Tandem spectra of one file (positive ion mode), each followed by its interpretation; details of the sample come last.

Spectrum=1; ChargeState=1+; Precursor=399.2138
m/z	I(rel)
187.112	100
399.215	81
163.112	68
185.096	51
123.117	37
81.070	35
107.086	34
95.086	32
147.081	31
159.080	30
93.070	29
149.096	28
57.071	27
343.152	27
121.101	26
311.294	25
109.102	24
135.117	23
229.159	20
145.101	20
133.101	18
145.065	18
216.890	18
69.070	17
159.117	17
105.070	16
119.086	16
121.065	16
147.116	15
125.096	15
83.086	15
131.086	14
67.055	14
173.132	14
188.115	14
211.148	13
C22H32NaO5+; most likely C22H32O5 as [M+Na]+. No structure assigned. Confidence 0.94. RT 10.2 min.
Assigned peaks: 399.215: precursor; 343.152: C18H24NaO5+ (loss of C4H8); 229.159: C16H21O+ (loss of C6H11NaO4); 211.148: C16H19+ (loss of C6H13NaO5); 187.112: C13H15O+; 185.096: C13H13O+; 163.112: C11H15O+; 159.080: C11H11O+; 149.096: C10H13O+; 145.065: C10H9O+; 125.096: C8H13O+; 121.065: C8H9O+; 119.086: C9H11+; 109.102: C8H13+; 107.086: C8H11+; 105.070: C8H9+; 95.086: C7H11+; 93.070: C7H9+; 83.086: C6H11+; 81.070: C6H9+; 69.070: C5H9+; 67.055: C5H7+; 57.071: C4H9+

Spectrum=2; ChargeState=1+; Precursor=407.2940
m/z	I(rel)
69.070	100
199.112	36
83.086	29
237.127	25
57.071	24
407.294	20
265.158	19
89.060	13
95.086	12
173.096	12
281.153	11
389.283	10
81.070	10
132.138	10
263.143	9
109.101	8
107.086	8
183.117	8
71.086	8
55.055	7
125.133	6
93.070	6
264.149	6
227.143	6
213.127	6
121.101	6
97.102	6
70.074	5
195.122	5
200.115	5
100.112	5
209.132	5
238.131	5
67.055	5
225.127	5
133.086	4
Ion formula C28H39O2+; adduct and structure open. Confidence 0.97. RT 10.2 min.
Assigned peaks: 407.294: precursor; 281.153: C19H21O2+ (loss of C9H18); 265.158: C19H21O+ (loss of C9H18O); 263.143: C19H19O+ (loss of C9H20O); 237.127: C17H17O+ (loss of C11H22O); 227.143: C16H19O+ (loss of C12H20O); 225.127: C16H17O+ (loss of C12H22O); 213.127: C15H17O+ (loss of C13H22O); 209.132: C16H17+ (loss of C12H22O2); 199.112: C14H15O+; 183.117: C14H15+; 173.096: C12H13O+; 125.133: C9H17+; 109.101: C8H13+; 107.086: C8H11+; 97.102: C7H13+; 95.086: C7H11+; 93.070: C7H9+; 83.086: C6H11+; 81.070: C6H9+; 71.086: C5H11+; 69.070: C5H9+; 67.055: C5H7+; 57.071: C4H9+; 55.055: C4H7+

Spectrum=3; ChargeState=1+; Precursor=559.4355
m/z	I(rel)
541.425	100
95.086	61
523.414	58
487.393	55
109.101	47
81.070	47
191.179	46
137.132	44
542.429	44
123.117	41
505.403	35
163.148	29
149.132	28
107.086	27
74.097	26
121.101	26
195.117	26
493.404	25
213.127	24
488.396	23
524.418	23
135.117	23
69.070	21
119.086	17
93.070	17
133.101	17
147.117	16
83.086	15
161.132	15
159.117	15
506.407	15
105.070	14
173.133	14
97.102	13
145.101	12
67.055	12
Ion formula C35H59O5+; adduct and structure open. Confidence 1.00. RT 10.2 min.
Assigned peaks: 541.425: C35H57O4+ (loss of H2O); 523.414: C35H55O3+ (loss of 2 H2O); 505.403: C35H53O2+ (loss of 3 H2O); 493.404: C34H53O2+ (loss of CH6O3); 487.393: C35H51O+ (loss of H8O4); 213.127: C15H17O+; 195.117: C15H15+; 191.179: C14H23+; 163.148: C12H19+; 161.132: C12H17+; 149.132: C11H17+; 137.132: C10H17+; 119.086: C9H11+; 109.101: C8H13+; 107.086: C8H11+; 105.070: C8H9+; 97.102: C7H13+; 95.086: C7H11+; 93.070: C7H9+; 83.086: C6H11+; 81.070: C6H9+; 69.070: C5H9+; 67.055: C5H7+

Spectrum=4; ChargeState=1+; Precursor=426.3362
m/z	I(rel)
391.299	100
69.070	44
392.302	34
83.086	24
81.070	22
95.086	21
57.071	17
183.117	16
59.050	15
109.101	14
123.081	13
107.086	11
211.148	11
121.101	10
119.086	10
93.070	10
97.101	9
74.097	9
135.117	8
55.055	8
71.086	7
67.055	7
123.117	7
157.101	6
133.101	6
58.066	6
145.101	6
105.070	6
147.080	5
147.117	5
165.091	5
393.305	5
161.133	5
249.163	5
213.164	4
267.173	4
C28H44NO2+; most likely C28H40O2 as [M+NH4]+. No structure assigned. Confidence 0.97. RT 10.2 min.
Assigned peaks: 391.299: C28H39O+ (loss of H2O + NH3); 213.164: C16H21+; 211.148: C16H19+; 183.117: C14H15+; 165.091: C10H13O2+; 161.133: C12H17+; 123.081: C8H11O+; 119.086: C9H11+; 109.101: C8H13+; 107.086: C8H11+; 105.070: C8H9+; 97.101: C7H13+; 95.086: C7H11+; 93.070: C7H9+; 83.086: C6H11+; 81.070: C6H9+; 71.086: C5H11+; 69.070: C5H9+; 67.055: C5H7+; 59.050: C3H7O+; 57.071: C4H9+; 55.055: C4H7+

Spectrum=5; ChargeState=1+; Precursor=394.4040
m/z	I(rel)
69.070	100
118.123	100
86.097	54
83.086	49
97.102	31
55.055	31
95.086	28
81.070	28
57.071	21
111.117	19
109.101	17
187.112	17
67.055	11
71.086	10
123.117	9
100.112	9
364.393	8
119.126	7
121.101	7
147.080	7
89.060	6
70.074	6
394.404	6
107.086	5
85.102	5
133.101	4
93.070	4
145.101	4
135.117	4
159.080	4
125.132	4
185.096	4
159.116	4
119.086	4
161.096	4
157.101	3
Ion formula C26H52NO+; adduct and structure open. Confidence 0.94. RT 10.2 min.
Assigned peaks: 394.404: precursor; 118.123: C6H16NO+; 111.117: C8H15+; 109.101: C8H13+; 107.086: C8H11+; 100.112: C6H14N+; 97.102: C7H13+; 95.086: C7H11+; 93.070: C7H9+; 86.097: C5H12N+; 85.102: C6H13+; 83.086: C6H11+; 81.070: C6H9+; 71.086: C5H11+; 69.070: C5H9+; 67.055: C5H7+; 57.071: C4H9+; 55.055: C4H7+

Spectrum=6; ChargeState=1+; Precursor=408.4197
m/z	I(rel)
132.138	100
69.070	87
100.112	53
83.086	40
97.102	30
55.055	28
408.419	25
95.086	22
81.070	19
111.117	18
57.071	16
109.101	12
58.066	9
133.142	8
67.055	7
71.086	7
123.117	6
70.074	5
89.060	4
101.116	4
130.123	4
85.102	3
Tentative composition C27H54NO+. Confidence 0.51. RT 10.3 min.
Assigned peaks: 408.419: precursor; 132.138: C7H18NO+; 111.117: C8H15+; 109.101: C8H13+; 100.112: C6H14N+; 97.102: C7H13+; 95.086: C7H11+; 83.086: C6H11+; 81.070: C6H9+; 71.086: C5H11+; 69.070: C5H9+; 67.055: C5H7+; 58.066: C3H8N+; 57.071: C4H9+; 55.055: C4H7+

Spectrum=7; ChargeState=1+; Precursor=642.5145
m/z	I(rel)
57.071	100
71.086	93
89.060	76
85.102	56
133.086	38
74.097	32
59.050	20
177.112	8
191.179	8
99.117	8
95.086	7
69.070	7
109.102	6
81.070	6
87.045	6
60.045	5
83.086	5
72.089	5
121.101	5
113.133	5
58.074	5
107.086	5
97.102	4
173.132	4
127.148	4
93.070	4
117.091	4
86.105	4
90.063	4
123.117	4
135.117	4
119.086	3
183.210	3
Ion formula C33H72NO10+; adduct and structure open. Class: Organooxygen compounds. Confidence 0.98. RT 10.3 min.
Assigned peaks: 191.179: C14H23+; 177.112: C8H17O4+; 127.148: C9H19+; 113.133: C8H17+; 109.102: C8H13+; 107.086: C8H11+; 99.117: C7H15+; 97.102: C7H13+; 95.086: C7H11+; 89.060: C4H9O2+; 87.045: C4H7O2+; 85.102: C6H13+; 83.086: C6H11+; 81.070: C6H9+; 71.086: C5H11+; 69.070: C5H9+; 59.050: C3H7O+; 57.071: C4H9+

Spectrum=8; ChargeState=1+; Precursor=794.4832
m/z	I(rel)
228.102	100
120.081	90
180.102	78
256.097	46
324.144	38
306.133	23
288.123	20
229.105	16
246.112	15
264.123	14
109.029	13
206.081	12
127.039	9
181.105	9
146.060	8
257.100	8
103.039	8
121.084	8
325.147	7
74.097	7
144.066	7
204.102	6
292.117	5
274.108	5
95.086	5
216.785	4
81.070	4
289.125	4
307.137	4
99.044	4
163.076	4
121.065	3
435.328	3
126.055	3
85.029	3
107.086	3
C46H68NO10+; most likely C46H67NO10 as [M+H]+. No structure assigned. Confidence 0.95. RT 10.3 min.
Assigned peaks: 324.144: C16H22NO6+; 306.133: C16H20NO5+; 288.123: C16H18NO4+; 274.108: C15H16NO4+; 264.123: C14H18NO4+; 256.097: C15H14NO3+; 246.112: C14H16NO3+; 228.102: C14H14NO2+; 206.081: C11H12NO3+; 204.102: C12H14NO2+; 180.102: C10H14NO2+; 163.076: C10H11O2+; 146.060: C9H8NO+; 144.066: C6H10NO3+; 127.039: C6H7O3+; 120.081: C8H10N+; 109.029: C6H5O2+; 103.039: C4H7O3+; 99.044: C5H7O2+; 95.086: C7H11+; 81.070: C6H9+; 74.097: C4H12N+

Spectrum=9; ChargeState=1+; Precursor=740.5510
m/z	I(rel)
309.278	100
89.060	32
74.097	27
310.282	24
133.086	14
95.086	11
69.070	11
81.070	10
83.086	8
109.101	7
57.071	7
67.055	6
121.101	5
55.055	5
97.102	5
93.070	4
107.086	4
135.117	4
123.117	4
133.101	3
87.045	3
Ion formula C38H78NO12+; adduct and structure open. Confidence 0.99. RT 10.4 min.
Assigned peaks: 309.278: C20H37O2+; 109.101: C8H13+; 107.086: C8H11+; 97.102: C7H13+; 95.086: C7H11+; 93.070: C7H9+; 89.060: C4H9O2+; 83.086: C6H11+; 81.070: C6H9+; 69.070: C5H9+; 67.055: C5H7+; 57.071: C4H9+; 55.055: C4H7+

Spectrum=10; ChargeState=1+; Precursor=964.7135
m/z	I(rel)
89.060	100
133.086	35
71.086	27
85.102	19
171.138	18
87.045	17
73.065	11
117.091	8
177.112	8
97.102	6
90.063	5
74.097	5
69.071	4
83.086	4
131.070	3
C48H102NO17+; most likely C48H98O17 as [M+NH4]+. No structure assigned. Confidence 0.94. RT 10.4 min.
Candidates for C48H98O17 [M+NH4]+, with the chance of each: CCCCCCCCCCCCCCCCOCCOCCOCCOCCOCCOCCOCCOCCOCCOCCOCCOCCOCCOCCOCCOCCO (0.30); not listed (0.70)
Assigned peaks: 177.112: C8H17O4+; 171.138: C10H19O2+; 117.091: C6H13O2+; 97.102: C7H13+; 89.060: C4H9O2+; 87.045: C4H7O2+; 85.102: C6H13+; 83.086: C6H11+; 73.065: C4H9O+; 71.086: C5H11+; 69.071: C5H9+

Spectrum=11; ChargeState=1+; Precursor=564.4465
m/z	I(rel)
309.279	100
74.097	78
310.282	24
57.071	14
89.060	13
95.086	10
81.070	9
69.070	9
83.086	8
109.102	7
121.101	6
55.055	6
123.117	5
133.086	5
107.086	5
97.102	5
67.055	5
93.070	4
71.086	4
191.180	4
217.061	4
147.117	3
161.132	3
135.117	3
Ion formula C30H62NO8+; adduct and structure open. Confidence 0.99. RT 10.4 min.
Assigned peaks: 309.279: C20H37O2+; 109.102: C8H13+; 107.086: C8H11+; 97.102: C7H13+; 95.086: C7H11+; 93.070: C7H9+; 83.086: C6H11+; 81.070: C6H9+; 69.070: C5H9+; 67.055: C5H7+; 57.071: C4H9+; 55.055: C4H7+

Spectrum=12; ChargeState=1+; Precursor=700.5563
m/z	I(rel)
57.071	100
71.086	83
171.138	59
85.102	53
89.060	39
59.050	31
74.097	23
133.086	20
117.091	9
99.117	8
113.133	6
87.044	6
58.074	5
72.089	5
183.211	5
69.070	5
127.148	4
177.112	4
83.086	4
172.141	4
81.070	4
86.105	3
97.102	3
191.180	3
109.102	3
Ion formula C36H78NO11+; adduct and structure open. Class: Organooxygen compounds. Confidence 0.98. RT 10.5 min.
Assigned peaks: 183.211: C13H27+; 171.138: C10H19O2+; 127.148: C9H19+; 117.091: C6H13O2+; 113.133: C8H17+; 99.117: C7H15+; 89.060: C4H9O2+; 87.044: C4H7O2+; 85.102: C6H13+; 71.086: C5H11+; 69.070: C5H9+; 59.050: C3H7O+; 57.071: C4H9+

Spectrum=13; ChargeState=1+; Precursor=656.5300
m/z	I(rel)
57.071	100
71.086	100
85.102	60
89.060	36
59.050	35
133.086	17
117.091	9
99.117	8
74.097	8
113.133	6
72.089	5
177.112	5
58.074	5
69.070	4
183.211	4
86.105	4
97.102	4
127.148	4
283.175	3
C34H74NO10+; most likely C34H70O10 as [M+NH4]+. No structure assigned. Class: Organooxygen compounds. Confidence 0.97. RT 10.5 min.
Candidates for C34H70O10 [M+NH4]+, with the chance of each: CCCCCCCCCCCCOCC(C)OCC(C)OCC(C)OCC(C)OCCOCCOCCOCCOCCO (0.26); CCCCCCCCCCCCCOCC(C)OCC(C)OCC(C)OCCOCCOCCOCCOCCOCCO (0.06); not listed (0.68)
Assigned peaks: 183.211: C13H27+; 117.091: C6H13O2+; 113.133: C8H17+; 99.117: C7H15+; 85.102: C6H13+; 71.086: C5H11+; 69.070: C5H9+; 59.050: C3H7O+; 57.071: C4H9+

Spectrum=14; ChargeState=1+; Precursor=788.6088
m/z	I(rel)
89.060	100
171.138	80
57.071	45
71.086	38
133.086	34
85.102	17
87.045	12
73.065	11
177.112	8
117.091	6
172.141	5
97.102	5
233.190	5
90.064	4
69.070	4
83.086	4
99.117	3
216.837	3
C40H86NO13+; most likely C40H82O13 as [M+NH4]+. No structure assigned. Class: Organooxygen compounds. Confidence 0.94. RT 10.5 min.
Candidates for C40H82O13 [M+NH4]+, with the chance of each: CCCCCCCCCCCCCCCCOCCOCCOCCOCCOCCOCCOCCOCCOCCOCCOCCOCCO (0.48); CCCCCCCCCCCCC(CC)COCCOCCOCCOCCOCCOCCOCCOCCOCCOCCOCCOCCO (0.03); not listed (0.49)
Assigned peaks: 233.190: C16H25O+; 177.112: C8H17O4+; 171.138: C10H19O2+; 117.091: C6H13O2+; 97.102: C7H13+; 89.060: C4H9O2+; 87.045: C4H7O2+; 85.102: C6H13+; 83.086: C6H11+; 73.065: C4H9O+; 71.086: C5H11+; 69.070: C5H9+; 57.071: C4H9+

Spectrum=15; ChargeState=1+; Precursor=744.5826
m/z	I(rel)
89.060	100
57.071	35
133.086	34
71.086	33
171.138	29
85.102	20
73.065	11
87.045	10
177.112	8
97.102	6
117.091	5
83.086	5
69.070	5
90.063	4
C38H82NO12+; most likely C38H78O12 as [M+NH4]+. No structure assigned. Class: Organooxygen compounds. Confidence 0.97. RT 10.5 min.
Candidates for C38H78O12 [M+NH4]+, with the chance of each: CCCCCCCCCCCCCCCCOCCOCCOCCOCCOCCOCCOCCOCCOCCOCCOCCO (0.44); not listed (0.56)
Assigned peaks: 177.112: C8H17O4+; 171.138: C10H19O2+; 117.091: C6H13O2+; 97.102: C7H13+; 89.060: C4H9O2+; 87.045: C4H7O2+; 85.102: C6H13+; 83.086: C6H11+; 73.065: C4H9O+; 71.086: C5H11+; 69.070: C5H9+; 57.071: C4H9+

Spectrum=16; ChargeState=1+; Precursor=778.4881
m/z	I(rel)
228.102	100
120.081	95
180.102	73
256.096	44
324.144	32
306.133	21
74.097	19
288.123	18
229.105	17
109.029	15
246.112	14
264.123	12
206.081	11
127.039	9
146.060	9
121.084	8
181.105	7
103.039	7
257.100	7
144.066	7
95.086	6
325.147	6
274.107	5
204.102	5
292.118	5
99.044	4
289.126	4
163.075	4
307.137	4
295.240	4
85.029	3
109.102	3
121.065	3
Ion formula C46H68NO9+; adduct and structure open. Class: Prenol lipids. Confidence 0.97. RT 10.5 min.
Assigned peaks: 324.144: C16H22NO6+; 306.133: C16H20NO5+; 292.118: C15H18NO5+; 288.123: C16H18NO4+; 274.107: C15H16NO4+; 264.123: C14H18NO4+; 256.096: C15H14NO3+; 246.112: C14H16NO3+; 228.102: C14H14NO2+; 206.081: C11H12NO3+; 204.102: C12H14NO2+; 180.102: C10H14NO2+; 146.060: C9H8NO+; 144.066: C6H10NO3+; 127.039: C6H7O3+; 120.081: C8H10N+; 109.029: C6H5O2+; 103.039: C4H7O3+; 99.044: C5H7O2+; 95.086: C7H11+; 74.097: C4H12N+

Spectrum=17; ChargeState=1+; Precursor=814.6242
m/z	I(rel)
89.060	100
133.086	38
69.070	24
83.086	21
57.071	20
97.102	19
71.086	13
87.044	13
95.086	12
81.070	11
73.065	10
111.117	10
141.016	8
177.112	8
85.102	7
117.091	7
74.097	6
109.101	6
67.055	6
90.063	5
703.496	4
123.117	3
C42H88NO13+; most likely C42H84O13 as [M+NH4]+. No structure assigned. Class: Organooxygen compounds. Confidence 0.95. RT 10.6 min.
Candidates for C42H84O13 [M+NH4]+, with the chance of each: CCCCCCCCC=CCCCCCCCCOCCOCCOCCOCCOCCOCCOCCOCCOCCOCCOCCOCCO (in silico) (0.14); not listed (0.86)
Assigned peaks: 177.112: C8H17O4+; 117.091: C6H13O2+; 111.117: C8H15+; 109.101: C8H13+; 97.102: C7H13+; 95.086: C7H11+; 89.060: C4H9O2+; 87.044: C4H7O2+; 85.102: C6H13+; 83.086: C6H11+; 81.070: C6H9+; 73.065: C4H9O+; 71.086: C5H11+; 69.070: C5H9+; 67.055: C5H7+; 57.071: C4H9+

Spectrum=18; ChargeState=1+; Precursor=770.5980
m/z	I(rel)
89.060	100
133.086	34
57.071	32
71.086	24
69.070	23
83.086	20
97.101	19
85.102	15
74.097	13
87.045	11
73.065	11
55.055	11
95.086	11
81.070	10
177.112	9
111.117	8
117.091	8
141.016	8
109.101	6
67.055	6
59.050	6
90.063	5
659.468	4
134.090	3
C40H84NO12+; most likely C40H80O12 as [M+NH4]+. No structure assigned. Confidence 0.93. RT 10.6 min.
Candidates for C40H80O12 [M+NH4]+, with the chance of each: CCCCCCCCC=CCCCCCCCCOCCOCCOCCOCCOCCOCCOCCOCCOCCOCCOCCO (in silico) (0.20); not listed (0.80)
Assigned peaks: 177.112: C8H17O4+; 117.091: C6H13O2+; 111.117: C8H15+; 109.101: C8H13+; 97.101: C7H13+; 95.086: C7H11+; 89.060: C4H9O2+; 87.045: C4H7O2+; 85.102: C6H13+; 83.086: C6H11+; 81.070: C6H9+; 73.065: C4H9O+; 71.086: C5H11+; 69.070: C5H9+; 67.055: C5H7+; 59.050: C3H7O+; 57.071: C4H9+; 55.055: C4H7+

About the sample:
Source given for the study: environmental samples
Instrument: Q Exactive HF
Preparation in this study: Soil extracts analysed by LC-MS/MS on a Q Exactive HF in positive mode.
Sample metadata: method: positive mode LC-MS/MS, Q Exactive HF; material: forest soil; setting: forest
Title: Tuebingen Forest Soil Meta-Metabolome
Accession: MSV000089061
